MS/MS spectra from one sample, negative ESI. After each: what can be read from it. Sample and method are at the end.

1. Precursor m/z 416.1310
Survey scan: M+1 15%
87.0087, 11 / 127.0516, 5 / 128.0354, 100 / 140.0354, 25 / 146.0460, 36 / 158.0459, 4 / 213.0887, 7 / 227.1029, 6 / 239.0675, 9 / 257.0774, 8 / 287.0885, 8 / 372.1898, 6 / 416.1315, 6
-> C16H22N3O10-; most likely C16H23N3O10 as [M-H]-. No structure assigned. It comes off at 176 s. Collision energy 30.

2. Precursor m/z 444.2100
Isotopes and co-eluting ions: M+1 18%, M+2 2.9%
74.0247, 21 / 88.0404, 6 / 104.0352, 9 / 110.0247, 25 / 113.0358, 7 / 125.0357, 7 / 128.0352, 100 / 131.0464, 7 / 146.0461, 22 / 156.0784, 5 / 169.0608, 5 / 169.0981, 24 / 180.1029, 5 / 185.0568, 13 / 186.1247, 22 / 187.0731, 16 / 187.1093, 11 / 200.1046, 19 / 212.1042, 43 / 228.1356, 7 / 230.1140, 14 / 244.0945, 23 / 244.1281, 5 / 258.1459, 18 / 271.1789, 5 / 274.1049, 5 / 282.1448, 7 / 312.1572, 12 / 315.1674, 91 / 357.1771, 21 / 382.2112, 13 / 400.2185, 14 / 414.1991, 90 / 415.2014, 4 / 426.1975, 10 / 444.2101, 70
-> Peaks explained: 414.1991 C17H28N5O7-, 315.1674 C13H23N4O5-, 212.1042 C9H14N3O3-, 169.0981 C8H13N2O2-, 128.0352 C5H6NO3-, 110.0247 C5H4NO2-. C18H30N5O8-; most likely C18H31N5O8 as [M-H]-. No structure assigned. It comes off at 176 s. Collision energy 30.

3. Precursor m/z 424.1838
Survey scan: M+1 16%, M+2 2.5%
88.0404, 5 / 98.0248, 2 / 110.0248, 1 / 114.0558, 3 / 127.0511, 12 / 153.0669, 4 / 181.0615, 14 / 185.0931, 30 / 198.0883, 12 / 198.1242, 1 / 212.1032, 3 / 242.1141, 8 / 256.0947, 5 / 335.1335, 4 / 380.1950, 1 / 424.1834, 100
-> Composition C18H26N5O7-; not identified further. Likely class: Polypeptides. It comes off at 176 s. Collision energy 30.

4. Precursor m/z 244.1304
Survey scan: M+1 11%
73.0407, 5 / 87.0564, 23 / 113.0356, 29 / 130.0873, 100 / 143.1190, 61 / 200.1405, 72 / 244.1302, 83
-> Fragments: 200.1405 C9H18N3O2-, 130.0873 C6H12NO2-. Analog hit: Gly-Gly-Gly | NCC(=O)NCC(=O)NCC(=O)O | [M-H]- | delta +56.0626 | +C4H8. That gives C10H19N3O4 ([M-H]-). Treat the relationship as a lead only. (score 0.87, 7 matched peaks). It comes off at 176 s. Collision energy 30.

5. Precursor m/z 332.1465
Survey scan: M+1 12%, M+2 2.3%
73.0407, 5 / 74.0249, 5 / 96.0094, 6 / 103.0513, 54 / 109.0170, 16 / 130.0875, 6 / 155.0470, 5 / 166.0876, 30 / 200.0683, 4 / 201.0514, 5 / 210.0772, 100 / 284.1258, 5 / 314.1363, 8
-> C13H22N3O7-; most likely C13H23N3O7 as [M-H]-. No structure assigned. Likely class: Polypeptides. It comes off at 175 s. Collision energy 30.
Structure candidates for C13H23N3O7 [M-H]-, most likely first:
  Ser-Asp-Ile, CCC(C)C(NC(=O)C(CC(=O)O)NC(=O)C(N)CO)C(=O)O: 0.09
  Ser-Asp-Leu, CC(C)CC(NC(=O)C(CC(=O)O)NC(=O)C(N)CO)C(=O)O: 0.07
  none of these: 0.84

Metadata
Organism or sample type: Lacticaseibacillus casei
MS platform: Thermo Orbitrap Exploris 120
Study design: Evolved and wild-type Lacticaseibacillus casei were exposed to hydrogen peroxide oxidative stress for 2 hours. Untargeted metabolomics compared the metabolic pathways of the two strains in positive and negative ion modes.
Time: 2 hours
Medium: MRS
Genotype: wild type
Treatment: hydrogen peroxide oxidative stress
Material: bacterial cells
Method: negative ion mode, reversed phase
Dose: 1.5 mM
Title: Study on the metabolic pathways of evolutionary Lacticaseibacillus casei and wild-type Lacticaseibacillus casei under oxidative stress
